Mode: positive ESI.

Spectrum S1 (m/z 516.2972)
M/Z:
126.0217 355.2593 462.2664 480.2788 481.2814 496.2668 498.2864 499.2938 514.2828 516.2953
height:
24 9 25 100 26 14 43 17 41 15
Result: [M+H]+ of C26H45NO7S. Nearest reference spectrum taurohyocholic acid, C1CC(C(C)CCC(=O)NCCS(=O)(=O)O)C2(C)CCC3C(C(O)C(O)C4CC(O)CCC43C)C12; the fit is partial, so an isomer is as likely. Retention time: 4.2 min.
Peaks:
- 126.0217 C2H8NO3S+
- 355.2593 C24H35O2+
- 462.2664 C26H40NO4S+
- 480.2788 C26H42NO5S+
- 498.2864 C26H44NO6S+
- 516.2953 C26H46NO7S+ precursor

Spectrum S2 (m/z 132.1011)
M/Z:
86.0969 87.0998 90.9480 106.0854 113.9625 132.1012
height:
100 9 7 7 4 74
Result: Likely formula C6H13NO2 ([M+H]+, ion C6H14NO2+). Likely class: Carboxylic acids and derivatives. Confidence 0.96. Retention time: 4.2 min.
Chance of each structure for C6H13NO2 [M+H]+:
- Leucine, CC(C)CC(N)C(=O)O 30%
- other 70%
Peaks:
- 86.0969 C5H12N+
- 106.0854 C4H12NO2+
- 132.1012 C6H14NO2+ precursor

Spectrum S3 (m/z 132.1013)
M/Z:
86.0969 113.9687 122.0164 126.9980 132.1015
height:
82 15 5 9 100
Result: Likely formula C6H13NO2 ([M+H]+, ion C6H14NO2+). Likely class: Carboxylic acids and derivatives. Confidence 0.93. Retention time: 4.3 min.
Chance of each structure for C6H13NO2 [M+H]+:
- Isoleucine, CCC(C)C(N)C(=O)O 30%
- Leucine, CC(C)CC(N)C(=O)O 5%
- other 65%
Peaks:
- 86.0969 C5H12N+
- 132.1015 C6H14NO2+ precursor

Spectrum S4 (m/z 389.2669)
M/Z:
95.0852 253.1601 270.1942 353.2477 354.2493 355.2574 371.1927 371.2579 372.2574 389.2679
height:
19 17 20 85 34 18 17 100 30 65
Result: Ion formula C24H37O4+; adduct and structure open. Confidence 0.97. Retention time: 4.4 min.
Chance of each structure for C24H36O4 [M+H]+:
- 3,12-Diketocholanic acid, CC(CCC(=O)O)C1CCC2C3CCC4CC(=O)CCC4(C)C3CC(=O)C12C 16%
- 3beta-Hydroxy-11-oxo-5beta-chol-8-en-24-oic Acid, CC(CCC(=O)O)C1CCC2C3=C(C(=O)CC21C)C1(C)CCC(O)CC1CC3 5%
- 3,11-Dioxo-5beta-cholan-24-oic Acid, CC(CCC(=O)O)C1CCC2C3CCC4CC(=O)CCC4(C)C3C(=O)CC12C 4%
- other 75%
Peaks:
- 95.0852 C7H11+
- 353.2477 C24H33O2+
- 371.2579 C24H35O3+
- 389.2679 C24H37O4+ precursor

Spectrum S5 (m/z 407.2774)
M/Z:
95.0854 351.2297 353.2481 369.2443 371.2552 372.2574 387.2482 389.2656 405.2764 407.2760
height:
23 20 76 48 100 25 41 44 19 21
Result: Ion formula C24H39O5+; adduct and structure open. Likely class: Steroids and steroid derivatives. Confidence 0.98. Retention time: 4.6 min.
Peaks:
- 95.0854 C7H11+
- 353.2481 C24H33O2+
- 371.2552 C24H35O3+
- 389.2656 C24H37O4+
- 407.2760 C24H39O5+ precursor

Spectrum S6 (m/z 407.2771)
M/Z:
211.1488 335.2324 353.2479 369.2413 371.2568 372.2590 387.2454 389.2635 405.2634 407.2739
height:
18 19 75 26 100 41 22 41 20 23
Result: Ion formula C24H39O5+; adduct and structure open. Confidence 1.00. Retention time: 4.6 min.
Peaks:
- 211.1488 C16H19+
- 335.2324 C24H31O+
- 353.2479 C24H33O2+
- 371.2568 C24H35O3+
- 389.2635 C24H37O4+
- 407.2739 C24H39O5+ precursor

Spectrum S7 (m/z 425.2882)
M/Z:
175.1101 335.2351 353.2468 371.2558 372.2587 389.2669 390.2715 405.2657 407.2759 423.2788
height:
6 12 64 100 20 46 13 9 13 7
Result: Likely formula C24H40O6 ([M+H]+, ion C24H41O6+). Confidence 0.97. Retention time: 4.6 min.
Peaks:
- 175.1101 C12H15O+
- 335.2351 C24H31O+
- 353.2468 C24H33O2+
- 371.2558 C24H35O3+
- 389.2669 C24H37O4+
- 407.2759 C24H39O5+

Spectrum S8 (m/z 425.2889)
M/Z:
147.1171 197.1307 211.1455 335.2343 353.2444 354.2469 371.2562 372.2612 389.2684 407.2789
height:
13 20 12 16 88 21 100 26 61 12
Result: Likely formula C24H40O6 ([M+H]+, ion C24H41O6+). Likely class: Steroids and steroid derivatives. Confidence 0.94. Retention time: 4.6 min.
Peaks:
- 147.1171 C11H15+
- 197.1307 C15H17+
- 211.1455 C16H19+
- 335.2343 C24H31O+
- 353.2444 C24H33O2+
- 371.2562 C24H35O3+
- 389.2684 C24H37O4+
- 407.2789 C24H39O5+

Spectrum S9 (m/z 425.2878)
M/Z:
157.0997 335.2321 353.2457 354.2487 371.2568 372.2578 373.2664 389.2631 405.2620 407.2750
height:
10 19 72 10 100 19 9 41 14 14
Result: Likely formula C24H40O6 ([M+H]+, ion C24H41O6+). Confidence 0.96. Retention time: 4.6 min.
Peaks:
- 157.0997 C12H13+
- 335.2321 C24H31O+
- 353.2457 C24H33O2+
- 371.2568 C24H35O3+
- 389.2631 C24H37O4+
- 407.2750 C24H39O5+

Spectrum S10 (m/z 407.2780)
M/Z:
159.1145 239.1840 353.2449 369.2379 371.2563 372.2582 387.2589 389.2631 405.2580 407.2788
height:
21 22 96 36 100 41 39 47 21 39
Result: Ion formula C24H39O5+; adduct and structure open. Confidence 1.00. Retention time: 4.6 min.
Peaks:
- 159.1145 C12H15+
- 353.2449 C24H33O2+
- 371.2563 C24H35O3+
- 389.2631 C24H37O4+
- 407.2788 C24H39O5+ precursor

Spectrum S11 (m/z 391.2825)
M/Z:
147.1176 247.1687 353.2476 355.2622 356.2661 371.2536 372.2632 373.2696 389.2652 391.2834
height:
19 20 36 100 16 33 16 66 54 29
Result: Ion formula C24H39O4+; adduct and structure open. Likely class: Steroids and steroid derivatives. Confidence 1.00. Retention time: 4.7 min.
Peaks:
- 147.1176 C11H15+
- 247.1687 C16H23O2+
- 355.2622 C24H35O2+
- 373.2696 C24H37O3+
- 391.2834 C24H39O4+ precursor

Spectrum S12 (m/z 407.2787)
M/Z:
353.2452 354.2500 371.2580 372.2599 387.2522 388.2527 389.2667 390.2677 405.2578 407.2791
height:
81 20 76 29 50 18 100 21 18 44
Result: Ion formula C24H39O5+; adduct and structure open. Likely class: Steroids and steroid derivatives. Confidence 1.00. Retention time: 4.7 min.
Peaks:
- 353.2452 C24H33O2+
- 371.2580 C24H35O3+
- 389.2667 C24H37O4+
- 407.2791 C24H39O5+ precursor

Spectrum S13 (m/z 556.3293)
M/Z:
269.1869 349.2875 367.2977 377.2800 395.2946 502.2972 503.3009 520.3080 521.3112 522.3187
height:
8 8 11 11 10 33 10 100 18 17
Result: Ion formula C29H50NO7S+; adduct and structure open. Likely class: Steroids and steroid derivatives. Confidence 0.99. Retention time: 4.8 min.
Peaks:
- 269.1869 C19H25O+
- 377.2800 C27H37O+
- 502.2972 C29H44NO4S+
- 520.3080 C29H46NO5S+

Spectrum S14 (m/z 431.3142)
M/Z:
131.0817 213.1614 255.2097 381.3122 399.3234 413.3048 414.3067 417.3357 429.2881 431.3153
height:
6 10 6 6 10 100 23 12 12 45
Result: Ion formula C27H43O4+; adduct and structure open. Confidence 0.99. Retention time: 4.9 min.
Peaks:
- 213.1614 C16H21+
- 255.2097 C19H27+
- 413.3048 C27H41O3+
- 431.3153 C27H43O4+ precursor

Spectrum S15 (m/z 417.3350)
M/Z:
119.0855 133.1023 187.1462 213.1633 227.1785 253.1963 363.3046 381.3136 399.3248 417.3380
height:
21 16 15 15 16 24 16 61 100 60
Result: Ion formula C27H45O3+; adduct and structure open. Likely class: Steroids and steroid derivatives. Confidence 1.00. Retention time: 4.9 min.
Chance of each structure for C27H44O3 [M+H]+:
- Calcitriol, C=C1C(=CC=C2CCCC3(C)C2CCC3C(C)CCCC(C)(C)O)CC(O)CC1O 25%
- Secalciferol, C=C1CCC(O)CC1=CC=C1CCCC2(C)C1CCC2C(C)CCC(O)C(C)(C)O 7%
- 20S,23-dihydroxycholecalciferol, C=C1CCC(O)CC1=CC=C1CCCC2(C)C1CCC2C(C)(O)CC(O)CC(C)C 7%
- other 61%
Peaks:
- 119.0855 C9H11+
- 187.1462 C14H19+
- 213.1633 C16H21+
- 227.1785 C17H23+
- 363.3046 C27H39+
- 381.3136 C27H41O+
- 399.3248 C27H43O2+
- 417.3380 C27H45O3+ precursor

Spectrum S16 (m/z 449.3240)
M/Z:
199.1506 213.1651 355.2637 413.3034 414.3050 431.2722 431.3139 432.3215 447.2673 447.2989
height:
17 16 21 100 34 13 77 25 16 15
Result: Ion formula C27H45O5+; adduct and structure open. Likely class: Steroids and steroid derivatives. Confidence 0.92. Retention time: 4.9 min.
Peaks:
- 355.2637 C24H35O2+
- 413.3034 C27H41O3+
- 431.3139 C27H43O4+

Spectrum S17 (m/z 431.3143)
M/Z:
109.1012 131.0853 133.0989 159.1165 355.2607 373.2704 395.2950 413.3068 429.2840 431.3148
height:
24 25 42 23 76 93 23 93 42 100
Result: Ion formula C27H43O4+; adduct and structure open. Confidence 0.91. Retention time: 4.9 min.
Peaks:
- 109.1012 C8H13+
- 131.0853 C10H11+
- 133.0989 C10H13+
- 159.1165 C12H15+
- 355.2607 C24H35O2+
- 373.2704 C24H37O3+
- 395.2950 C27H39O2+
- 413.3068 C27H41O3+
- 431.3148 C27H43O4+ precursor

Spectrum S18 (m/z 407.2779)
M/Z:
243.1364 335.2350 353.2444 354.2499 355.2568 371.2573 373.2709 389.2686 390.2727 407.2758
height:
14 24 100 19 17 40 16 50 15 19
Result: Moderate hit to 3-alpha-7-beta-12-keto, OC(=O)CCC(C)C1CCC2C3C(O)CC4CC(O)CCC4(C)C3CC(=O)C12C; C24H38O5 as [M+H]+. The formula is firmer than the structure. Class: Steroids and steroid derivatives. Retention time: 5.1 min.
Peaks:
- 335.2350 C24H31O+
- 353.2444 C24H33O2+
- 371.2573 C24H35O3+
- 389.2686 C24H37O4+
- 407.2758 C24H39O5+ precursor

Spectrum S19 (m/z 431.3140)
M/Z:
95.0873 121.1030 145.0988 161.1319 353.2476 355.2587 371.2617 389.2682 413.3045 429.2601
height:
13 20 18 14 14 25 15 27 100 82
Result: Ion formula C27H43O4+; adduct and structure open. Confidence 0.93. Retention time: 5.1 min.
Peaks:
- 145.0988 C11H13+
- 161.1319 C12H17+
- 353.2476 C24H33O2+
- 355.2587 C24H35O2+
- 389.2682 C24H37O4+
- 413.3045 C27H41O3+

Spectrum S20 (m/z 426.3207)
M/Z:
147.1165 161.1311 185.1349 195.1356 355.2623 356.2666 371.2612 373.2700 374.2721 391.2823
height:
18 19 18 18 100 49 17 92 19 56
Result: Ion formula C24H44NO5+; adduct and structure open. Likely class: Steroids and steroid derivatives. Confidence 0.98. Retention time: 5.2 min.
Chance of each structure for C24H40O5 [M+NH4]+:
- cholic acid, CC(CCC(=O)O)C1CCC2C3C(O)CC4CC(O)CCC4(C)C3CC(O)C12C 10%
- 1,3,12-Trihydroxycholan-24-oic acid, CC(CCC(=O)O)C1CCC2C3CCC4CC(O)CC(O)C4(C)C3CC(O)C12C 7%
- 1beta,3alpha,7alpha-Trihydroxy-5beta-cholan-24-oic Acid, CC(CCC(=O)O)C1CCC2C3C(O)CC4CC(O)CC(O)C4(C)C3CCC12C 4%
- other 79%
Peaks:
- 147.1165 C11H15+
- 161.1311 C12H17+
- 195.1356 C12H19O2+
- 355.2623 C24H35O2+
- 373.2700 C24H37O3+
- 391.2823 C24H39O4+

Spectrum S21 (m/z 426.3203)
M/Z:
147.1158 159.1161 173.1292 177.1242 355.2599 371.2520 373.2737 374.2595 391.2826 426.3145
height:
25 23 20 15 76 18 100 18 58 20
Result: Ion formula C24H44NO5+; adduct and structure open. Confidence 0.90. Retention time: 5.2 min.
Chance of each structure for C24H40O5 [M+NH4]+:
- cholic acid, CC(CCC(=O)O)C1CCC2C3C(O)CC4CC(O)CCC4(C)C3CC(O)C12C 21%
- Muricholic acid, CC(CCC(=O)O)C1CCC2C3C(O)C(O)C4CC(O)CCC4(C)C3CCC12C 7%
- other 72%
Peaks:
- 147.1158 C11H15+
- 159.1161 C12H15+
- 355.2599 C24H35O2+
- 373.2737 C24H37O3+
- 391.2826 C24H39O4+
- 426.3145 C24H44NO5+ precursor

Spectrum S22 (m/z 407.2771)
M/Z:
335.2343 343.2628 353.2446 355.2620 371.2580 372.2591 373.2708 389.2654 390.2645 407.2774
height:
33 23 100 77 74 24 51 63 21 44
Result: Ion formula C24H39O5+; adduct and structure open. Confidence 1.00. Retention time: 5.3 min.
Peaks:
- 335.2343 C24H31O+
- 343.2628 C23H35O2+
- 353.2446 C24H33O2+
- 371.2580 C24H35O3+
- 389.2654 C24H37O4+
- 407.2774 C24H39O5+ precursor

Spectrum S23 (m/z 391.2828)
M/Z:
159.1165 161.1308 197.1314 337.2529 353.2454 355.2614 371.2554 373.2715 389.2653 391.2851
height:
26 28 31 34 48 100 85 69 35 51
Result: Ion formula C24H39O4+; adduct and structure open. Likely class: Steroids and steroid derivatives. Confidence 1.00. Retention time: 5.4 min.
Peaks:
- 159.1165 C12H15+
- 161.1308 C12H17+
- 197.1314 C15H17+
- 337.2529 C24H33O+
- 355.2614 C24H35O2+
- 373.2715 C24H37O3+
- 391.2851 C24H39O4+ precursor

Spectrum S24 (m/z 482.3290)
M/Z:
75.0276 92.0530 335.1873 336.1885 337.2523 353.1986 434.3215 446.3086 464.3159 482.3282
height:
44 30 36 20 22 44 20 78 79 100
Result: Likely formula C27H47NO4S ([M+H]+, ion C27H48NO4S+). Likely class: Steroids and steroid derivatives. Confidence 0.93. Retention time: 5.5 min.
Chance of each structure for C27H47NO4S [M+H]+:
- CSCCNC(=O)CCC(C)C1CCC2C3C(O)C(O)C4CC(O)CCC4(C)C3CCC12C 26%
- CSCCNC(=O)CCC(C)C1CCC2C3C(O)CC4CC(O)CCC4(C)C3CC(O)C12C 11%
- CSCCNC1CCC2(C)C(C1)CC(O)C1C2CC(O)C2(C)C(C(C)CCC(=O)O)CCC12 7%
- other 56%
Peaks:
- 92.0530 C3H10NS+
- 434.3215 C26H44NO4+
- 446.3086 C27H44NO2S+
- 464.3159 C27H46NO3S+
- 482.3282 C27H48NO4S+ precursor

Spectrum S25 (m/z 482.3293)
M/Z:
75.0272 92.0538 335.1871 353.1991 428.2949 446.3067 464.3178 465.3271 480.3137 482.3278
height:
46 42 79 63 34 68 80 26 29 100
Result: Likely formula C27H47NO4S ([M+H]+, ion C27H48NO4S+). Likely class: Steroids and steroid derivatives. Confidence 0.95. Retention time: 5.5 min.
Chance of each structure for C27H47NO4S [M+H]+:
- CSCCNC(=O)CCC(C)C1CCC2C3C(O)C(O)C4CC(O)CCC4(C)C3CCC12C 26%
- CSCCNC(=O)CCC(C)C1CCC2C3C(O)CC4CC(O)CCC4(C)C3CC(O)C12C 11%
- CSCCNC1CCC2(C)C(C1)CC(O)C1C2CC(O)C2(C)C(C(C)CCC(=O)O)CCC12 7%
- other 56%
Peaks:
- 75.0272 C3H7S+
- 92.0538 C3H10NS+
- 428.2949 C27H42NOS+
- 446.3067 C27H44NO2S+
- 464.3178 C27H46NO3S+
- 482.3278 C27H48NO4S+ precursor

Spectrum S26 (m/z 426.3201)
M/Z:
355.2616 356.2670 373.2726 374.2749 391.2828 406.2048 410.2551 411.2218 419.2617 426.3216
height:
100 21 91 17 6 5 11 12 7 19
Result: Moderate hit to cholic acid, CC(CCC(=O)O)C1CCC2C3C(O)CC4CC(O)CCC4(C)C3CC(O)C12C; C24H40O5 as [M+NH4]+. The formula is firmer than the structure. Retention time: 5.6 min.
Peaks:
- 355.2616 C24H35O2+
- 373.2726 C24H37O3+
- 391.2828 C24H39O4+
- 426.3216 C24H44NO5+ precursor

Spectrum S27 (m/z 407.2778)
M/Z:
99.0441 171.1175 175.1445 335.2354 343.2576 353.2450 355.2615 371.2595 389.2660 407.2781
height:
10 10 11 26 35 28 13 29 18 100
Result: Ion formula C24H39O5+; adduct and structure open. Confidence 0.93. Retention time: 5.6 min.
Peaks:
- 99.0441 C5H7O2+
- 171.1175 C13H15+
- 335.2354 C24H31O+
- 343.2576 C23H35O2+
- 353.2450 C24H33O2+
- 371.2595 C24H35O3+
- 389.2660 C24H37O4+
- 407.2781 C24H39O5+ precursor

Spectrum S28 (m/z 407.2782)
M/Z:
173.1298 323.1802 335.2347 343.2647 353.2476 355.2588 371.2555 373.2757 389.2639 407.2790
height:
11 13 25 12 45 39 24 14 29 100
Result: Ion formula C24H39O5+; adduct and structure open. Likely class: Steroids and steroid derivatives. Confidence 1.00. Retention time: 5.7 min.
Peaks:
- 173.1298 C13H17+
- 323.1802 C18H27O5+
- 335.2347 C24H31O+
- 343.2647 C23H35O2+
- 353.2476 C24H33O2+
- 371.2555 C24H35O3+
- 389.2639 C24H37O4+
- 407.2790 C24H39O5+ precursor

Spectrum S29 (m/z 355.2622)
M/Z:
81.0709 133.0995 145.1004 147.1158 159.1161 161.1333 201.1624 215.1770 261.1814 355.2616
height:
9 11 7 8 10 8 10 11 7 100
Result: Ion formula C24H35O2+; adduct and structure open. Likely class: Steroids and steroid derivatives. Possibly formed in the source. Confidence 0.98. Retention time: 5.7 min.
Peaks:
- 81.0709 C6H9+
- 133.0995 C10H13+
- 145.1004 C11H13+
- 147.1158 C11H15+
- 159.1161 C12H15+
- 201.1624 C15H21+
- 215.1770 C16H23+
- 261.1814 C17H25O2+
- 355.2616 C24H35O2+ precursor

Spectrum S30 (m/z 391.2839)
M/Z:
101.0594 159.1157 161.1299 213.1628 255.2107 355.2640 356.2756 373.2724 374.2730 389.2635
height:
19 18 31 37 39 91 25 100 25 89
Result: Tentative composition C24H39O4+. Likely class: Steroids and steroid derivatives. Possibly formed in the source. Confidence 0.86. Retention time: 5.8 min.
Peaks:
- 101.0594 C5H9O2+
- 159.1157 C12H15+
- 161.1299 C12H17+
- 213.1628 C16H21+
- 255.2107 C19H27+
- 355.2640 C24H35O2+
- 373.2724 C24H37O3+

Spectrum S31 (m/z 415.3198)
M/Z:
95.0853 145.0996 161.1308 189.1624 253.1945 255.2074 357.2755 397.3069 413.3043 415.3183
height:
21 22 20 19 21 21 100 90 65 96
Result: Tentative composition C27H43O3+. Likely class: Steroids and steroid derivatives. Confidence 0.89. Retention time: 5.8 min.
Peaks:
- 95.0853 C7H11+
- 145.0996 C11H13+
- 161.1308 C12H17+
- 189.1624 C14H21+
- 253.1945 C19H25+
- 255.2074 C19H27+
- 357.2755 C24H37O2+
- 397.3069 C27H41O2+
- 415.3183 C27H43O3+ precursor

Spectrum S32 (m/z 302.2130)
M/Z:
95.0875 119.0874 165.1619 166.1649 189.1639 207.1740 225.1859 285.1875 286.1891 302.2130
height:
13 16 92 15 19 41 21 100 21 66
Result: Ion formula C16H32NO2S+; adduct and structure open. Confidence 0.97. Retention time: 5.9 min.
Peaks:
- 119.0874 C6H15S+
- 165.1619 C12H21+
- 189.1639 C14H21+
- 207.1740 C14H23O+
- 225.1859 C14H25O2+
- 285.1875 C16H29O2S+
- 302.2130 C16H32NO2S+ precursor

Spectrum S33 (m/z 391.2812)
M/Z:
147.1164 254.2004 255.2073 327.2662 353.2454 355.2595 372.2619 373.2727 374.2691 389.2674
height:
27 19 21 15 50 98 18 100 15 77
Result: Ion formula C24H39O4+; adduct and structure open. Likely class: Steroids and steroid derivatives. Confidence 1.00. Retention time: 5.9 min.
Peaks:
- 147.1164 C11H15+
- 255.2073 C19H27+
- 327.2662 C23H35O+
- 355.2595 C24H35O2+
- 373.2727 C24H37O3+

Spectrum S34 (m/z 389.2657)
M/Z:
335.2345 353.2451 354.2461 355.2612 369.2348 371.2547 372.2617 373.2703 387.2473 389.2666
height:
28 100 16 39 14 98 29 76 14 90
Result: Ion formula C24H37O4+; adduct and structure open. Likely class: Steroids and steroid derivatives. Confidence 1.00. Retention time: 5.9 min.
Peaks:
- 335.2345 C24H31O+
- 353.2451 C24H33O2+
- 371.2547 C24H35O3+
- 389.2666 C24H37O4+ precursor

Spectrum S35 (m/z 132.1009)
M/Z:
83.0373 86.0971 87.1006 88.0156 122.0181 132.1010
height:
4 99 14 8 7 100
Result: Likely formula C6H13NO2 ([M+H]+, ion C6H14NO2+). Confidence 0.93. Retention time: 5.9 min.
Chance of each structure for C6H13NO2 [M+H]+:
- Leucine, CC(C)CC(N)C(=O)O 38%
- Isoleucine, CCC(C)C(N)C(=O)O 7%
- other 55%
Peaks:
- 86.0971 C5H12N+
- 132.1010 C6H14NO2+ precursor

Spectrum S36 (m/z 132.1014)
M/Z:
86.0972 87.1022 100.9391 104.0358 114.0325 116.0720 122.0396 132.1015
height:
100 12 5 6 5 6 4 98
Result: Likely formula C6H13NO2 ([M+H]+, ion C6H14NO2+). Confidence 0.98. Retention time: 5.9 min.
Chance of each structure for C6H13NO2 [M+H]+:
- Leucine, CC(C)CC(N)C(=O)O 21%
- Isoleucine, CCC(C)C(N)C(=O)O 4%
- other 75%
Peaks:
- 86.0972 C5H12N+
- 132.1015 C6H14NO2+ precursor

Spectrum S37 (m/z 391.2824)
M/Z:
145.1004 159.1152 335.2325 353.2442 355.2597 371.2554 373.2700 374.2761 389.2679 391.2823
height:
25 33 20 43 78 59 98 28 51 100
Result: Ion formula C24H39O4+; adduct and structure open. Likely class: Steroids and steroid derivatives. Confidence 1.00. Retention time: 5.9 min.
Peaks:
- 145.1004 C11H13+
- 159.1152 C12H15+
- 355.2597 C24H35O2+
- 373.2700 C24H37O3+
- 391.2823 C24H39O4+ precursor

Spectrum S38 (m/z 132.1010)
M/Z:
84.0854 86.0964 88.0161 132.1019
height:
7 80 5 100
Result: Likely formula C6H13NO2 ([M+H]+, ion C6H14NO2+). Likely class: Carboxylic acids and derivatives. Confidence 0.94. Retention time: 6.0 min.
Chance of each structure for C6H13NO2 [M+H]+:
- Isoleucine, CCC(C)C(N)C(=O)O 30%
- Leucine, CC(C)CC(N)C(=O)O 4%
- other 66%
Peaks:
- 86.0964 C5H12N+
- 132.1019 C6H14NO2+ precursor

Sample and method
Organism: Mus musculus
Instrument: maXis
Study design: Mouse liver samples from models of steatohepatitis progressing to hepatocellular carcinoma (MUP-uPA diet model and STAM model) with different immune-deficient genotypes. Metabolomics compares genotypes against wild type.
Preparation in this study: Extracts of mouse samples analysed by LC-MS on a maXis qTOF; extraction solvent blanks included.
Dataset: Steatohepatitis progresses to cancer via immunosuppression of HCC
Tags: HCC, NAFLD, NASH
